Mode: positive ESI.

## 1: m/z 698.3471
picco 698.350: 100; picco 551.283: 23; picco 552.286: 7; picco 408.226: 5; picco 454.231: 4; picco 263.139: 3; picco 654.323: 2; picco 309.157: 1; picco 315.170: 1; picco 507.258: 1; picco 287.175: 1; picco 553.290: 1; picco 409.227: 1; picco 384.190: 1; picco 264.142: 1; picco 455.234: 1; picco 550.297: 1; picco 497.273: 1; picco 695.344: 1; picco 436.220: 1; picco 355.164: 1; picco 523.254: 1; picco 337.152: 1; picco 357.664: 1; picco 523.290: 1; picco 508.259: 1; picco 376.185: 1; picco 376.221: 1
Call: Ion C37H49N5NaO7+, likely [M+Na]+ of C37H49N5O7; structure open. Class: Peptidomimetics. This ion alone may not settle the call. Estimated probability 0.93. RT 9.0 min.

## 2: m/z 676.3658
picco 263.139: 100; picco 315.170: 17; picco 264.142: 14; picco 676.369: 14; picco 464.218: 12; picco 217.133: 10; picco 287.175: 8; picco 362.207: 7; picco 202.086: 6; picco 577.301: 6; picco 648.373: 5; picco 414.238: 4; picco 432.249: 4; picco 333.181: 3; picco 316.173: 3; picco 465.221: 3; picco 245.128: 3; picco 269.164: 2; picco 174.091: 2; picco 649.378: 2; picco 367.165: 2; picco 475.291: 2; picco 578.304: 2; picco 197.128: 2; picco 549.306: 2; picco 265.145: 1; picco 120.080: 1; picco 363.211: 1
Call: Ion C37H50N5O7+, likely [M+H]+ of C37H49N5O7; structure open. Class: Peptidomimetics. Estimated probability 0.99. RT 9.0 min.
Peak assignments: 676.369 precursor | 648.373 C36H50N5O6+ loss of CO | 577.301 C32H41N4O6+ loss of C5H9NO | 464.218 C26H30N3O5+ | 217.133 C13H17N2O+ | 202.086 C12H12NO2+

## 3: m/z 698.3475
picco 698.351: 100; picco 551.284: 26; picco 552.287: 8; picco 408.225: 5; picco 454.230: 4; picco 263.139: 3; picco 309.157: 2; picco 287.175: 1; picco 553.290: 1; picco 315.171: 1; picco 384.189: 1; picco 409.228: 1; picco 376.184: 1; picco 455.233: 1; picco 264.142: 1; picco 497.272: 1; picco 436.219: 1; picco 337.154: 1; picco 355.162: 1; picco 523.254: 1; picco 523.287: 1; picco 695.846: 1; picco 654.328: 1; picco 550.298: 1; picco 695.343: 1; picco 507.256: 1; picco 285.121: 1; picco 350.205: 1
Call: Ion C37H49N5NaO7+, likely [M+Na]+ of C37H49N5O7; structure open. Class: Peptidomimetics. This ion alone may not settle the call. Estimated probability 0.93. RT 9.0 min.

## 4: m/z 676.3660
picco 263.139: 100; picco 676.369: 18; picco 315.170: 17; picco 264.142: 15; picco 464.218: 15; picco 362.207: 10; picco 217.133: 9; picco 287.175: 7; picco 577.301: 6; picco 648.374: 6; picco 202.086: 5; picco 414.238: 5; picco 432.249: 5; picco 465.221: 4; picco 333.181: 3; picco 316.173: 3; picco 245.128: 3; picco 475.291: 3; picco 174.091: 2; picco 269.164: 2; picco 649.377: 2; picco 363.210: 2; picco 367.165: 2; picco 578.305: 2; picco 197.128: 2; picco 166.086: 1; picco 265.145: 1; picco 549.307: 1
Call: Ion C37H50N5O7+, likely [M+H]+ of C37H49N5O7; structure open. Class: Peptidomimetics. Estimated probability 0.99. RT 9.1 min.
Peak assignments: 676.369 precursor | 648.374 C36H50N5O6+ loss of CO | 577.301 C32H41N4O6+ loss of C5H9NO | 464.218 C26H30N3O5+ | 217.133 C13H17N2O+ | 202.086 C12H12NO2+

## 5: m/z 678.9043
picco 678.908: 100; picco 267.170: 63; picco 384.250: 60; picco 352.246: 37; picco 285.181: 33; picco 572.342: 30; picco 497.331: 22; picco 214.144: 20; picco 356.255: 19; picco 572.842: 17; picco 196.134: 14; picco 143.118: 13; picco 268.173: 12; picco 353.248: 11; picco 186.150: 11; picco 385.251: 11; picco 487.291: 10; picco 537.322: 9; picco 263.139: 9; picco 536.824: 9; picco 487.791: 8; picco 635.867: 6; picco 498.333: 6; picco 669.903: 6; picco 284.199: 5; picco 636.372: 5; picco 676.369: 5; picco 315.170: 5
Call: No confident match or formula. RT 9.7 min.

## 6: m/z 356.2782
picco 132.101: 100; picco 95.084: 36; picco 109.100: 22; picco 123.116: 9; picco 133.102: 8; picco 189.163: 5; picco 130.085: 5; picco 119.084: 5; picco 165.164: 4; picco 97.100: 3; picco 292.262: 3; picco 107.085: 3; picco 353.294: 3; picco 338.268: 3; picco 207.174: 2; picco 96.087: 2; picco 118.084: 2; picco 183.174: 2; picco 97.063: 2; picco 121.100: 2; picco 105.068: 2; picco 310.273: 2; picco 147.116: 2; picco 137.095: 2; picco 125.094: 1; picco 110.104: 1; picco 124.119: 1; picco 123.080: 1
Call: Composition C20H38NO4+; not identified further. Estimated probability 0.96. RT 10.3 min.
Peak assignments: 189.163 C14H21+ | 165.164 C12H21+ | 132.101 C6H14NO2+ | 130.085 C6H12NO2+ | 123.116 C9H15+ | 119.084 C9H11+ | 109.100 C8H13+ | 95.084 C7H11+

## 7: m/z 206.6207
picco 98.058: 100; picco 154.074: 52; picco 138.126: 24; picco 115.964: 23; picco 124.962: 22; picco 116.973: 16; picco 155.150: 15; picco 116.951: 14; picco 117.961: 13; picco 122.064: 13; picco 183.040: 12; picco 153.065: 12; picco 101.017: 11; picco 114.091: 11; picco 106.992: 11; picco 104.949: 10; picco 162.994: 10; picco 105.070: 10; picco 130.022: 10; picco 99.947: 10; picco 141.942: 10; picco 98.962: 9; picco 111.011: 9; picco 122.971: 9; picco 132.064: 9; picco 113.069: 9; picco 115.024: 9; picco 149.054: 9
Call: Unassigned. RT 10.4 min.

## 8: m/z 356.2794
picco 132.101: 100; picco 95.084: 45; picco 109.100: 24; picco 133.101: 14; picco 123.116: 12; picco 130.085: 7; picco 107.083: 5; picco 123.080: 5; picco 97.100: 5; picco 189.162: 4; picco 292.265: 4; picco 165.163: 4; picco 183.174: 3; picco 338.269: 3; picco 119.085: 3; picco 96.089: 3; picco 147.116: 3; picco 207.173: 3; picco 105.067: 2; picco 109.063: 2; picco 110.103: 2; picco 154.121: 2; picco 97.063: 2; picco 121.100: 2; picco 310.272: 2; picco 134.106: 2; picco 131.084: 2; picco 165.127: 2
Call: Ion C20H38NO4+, likely [M+H]+ of C20H37NO4; structure open. Class: Carboxylic acids and derivatives. Estimated probability 0.96. RT 10.5 min.
Peak assignments: 292.265 C19H34NO+ loss of CH2O2 + H2O | 189.162 C14H21+ | 165.163 C12H21+ | 133.101 C10H13+ | 132.101 C6H14NO2+ | 130.085 C6H12NO2+ | 123.116 C9H15+ | 123.080 C8H11O+ | 109.100 C8H13+ | 107.083 C8H11+ | 97.100 C7H13+ | 95.084 C7H11+

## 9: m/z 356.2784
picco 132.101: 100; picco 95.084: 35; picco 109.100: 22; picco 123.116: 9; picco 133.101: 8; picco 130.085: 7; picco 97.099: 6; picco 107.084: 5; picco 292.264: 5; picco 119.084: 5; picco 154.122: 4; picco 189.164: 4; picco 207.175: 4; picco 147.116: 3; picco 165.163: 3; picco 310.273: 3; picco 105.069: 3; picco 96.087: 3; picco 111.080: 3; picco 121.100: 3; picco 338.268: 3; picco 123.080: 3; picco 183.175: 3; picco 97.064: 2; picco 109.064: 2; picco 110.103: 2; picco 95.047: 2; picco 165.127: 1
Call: Ion C20H38NO4+, likely [M+H]+ of C20H37NO4; structure open. Class: Carboxylic acids and derivatives. Estimated probability 0.96. RT 10.5 min.
Peak assignments: 292.264 C19H34NO+ loss of CH2O2 + H2O | 154.122 C9H16NO+ | 132.101 C6H14NO2+ | 130.085 C6H12NO2+ | 123.116 C9H15+ | 119.084 C9H11+ | 109.100 C8H13+ | 107.084 C8H11+ | 97.099 C7H13+ | 95.084 C7H11+

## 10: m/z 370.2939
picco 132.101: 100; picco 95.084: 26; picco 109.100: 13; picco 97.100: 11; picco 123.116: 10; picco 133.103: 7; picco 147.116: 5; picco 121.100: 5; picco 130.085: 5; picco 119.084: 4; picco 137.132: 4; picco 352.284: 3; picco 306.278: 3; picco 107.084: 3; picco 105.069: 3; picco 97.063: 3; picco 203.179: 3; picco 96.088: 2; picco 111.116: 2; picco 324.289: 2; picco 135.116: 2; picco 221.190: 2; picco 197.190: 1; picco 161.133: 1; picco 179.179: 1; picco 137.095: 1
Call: Ion formula probably C21H40NO4+. Estimated probability 0.80. RT 10.7 min.
Peak assignments: 147.116 C11H15+ | 132.101 C6H14NO2+ | 130.085 C6H12NO2+ | 123.116 C9H15+ | 121.100 C9H13+ | 119.084 C9H11+ | 109.100 C8H13+ | 97.100 C7H13+ | 95.084 C7H11+

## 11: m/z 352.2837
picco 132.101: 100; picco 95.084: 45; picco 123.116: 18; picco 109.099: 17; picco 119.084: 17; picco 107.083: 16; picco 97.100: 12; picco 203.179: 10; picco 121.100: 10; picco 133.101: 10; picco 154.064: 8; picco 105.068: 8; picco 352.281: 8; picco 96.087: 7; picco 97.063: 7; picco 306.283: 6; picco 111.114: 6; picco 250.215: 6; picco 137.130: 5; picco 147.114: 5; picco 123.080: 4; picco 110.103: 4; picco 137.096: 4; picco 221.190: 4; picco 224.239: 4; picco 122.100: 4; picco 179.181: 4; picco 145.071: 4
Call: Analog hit: FA 15:2 amide of alanine | [M+H]+ | delta +42.0470 | +C3H6. That gives C21H37NO3 ([M+H]+). Treat the relationship as a lead only. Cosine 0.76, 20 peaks. RT 10.7 min.
Peak assignments: 221.190 C15H25O+ | 203.179 C15H23+ | 147.114 C11H15+ | 137.130 C10H17+ | 133.101 C10H13+ | 132.101 C6H14NO2+ | 123.116 C9H15+ | 121.100 C9H13+ | 119.084 C9H11+ | 109.099 C8H13+ | 107.083 C8H11+ | 105.068 C8H9+ | 97.100 C7H13+ | 97.063 C6H9O+ | 95.084 C7H11+

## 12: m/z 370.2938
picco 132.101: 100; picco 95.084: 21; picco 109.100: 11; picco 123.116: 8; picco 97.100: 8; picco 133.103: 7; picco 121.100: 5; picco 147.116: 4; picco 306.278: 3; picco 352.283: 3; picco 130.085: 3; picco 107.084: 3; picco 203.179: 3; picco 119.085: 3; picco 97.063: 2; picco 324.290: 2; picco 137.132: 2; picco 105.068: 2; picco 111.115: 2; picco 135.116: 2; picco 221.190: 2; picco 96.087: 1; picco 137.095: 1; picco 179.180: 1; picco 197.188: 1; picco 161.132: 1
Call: Ion formula probably C21H40NO4+. Estimated probability 0.80. RT 10.8 min.
Peak assignments: 132.101 C6H14NO2+ | 123.116 C9H15+ | 121.100 C9H13+ | 109.100 C8H13+ | 97.100 C7H13+ | 95.084 C7H11+

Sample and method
Source: Photorhabdus or Xenorhabdus
Instrument: impact
Preparation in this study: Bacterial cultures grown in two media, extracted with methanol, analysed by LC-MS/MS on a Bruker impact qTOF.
Extract: methanol
Method: Bruker impact qTOF LC-MS/MS
Material: bacterial culture extract
Title: PhotoXeno Thai screen
Tags: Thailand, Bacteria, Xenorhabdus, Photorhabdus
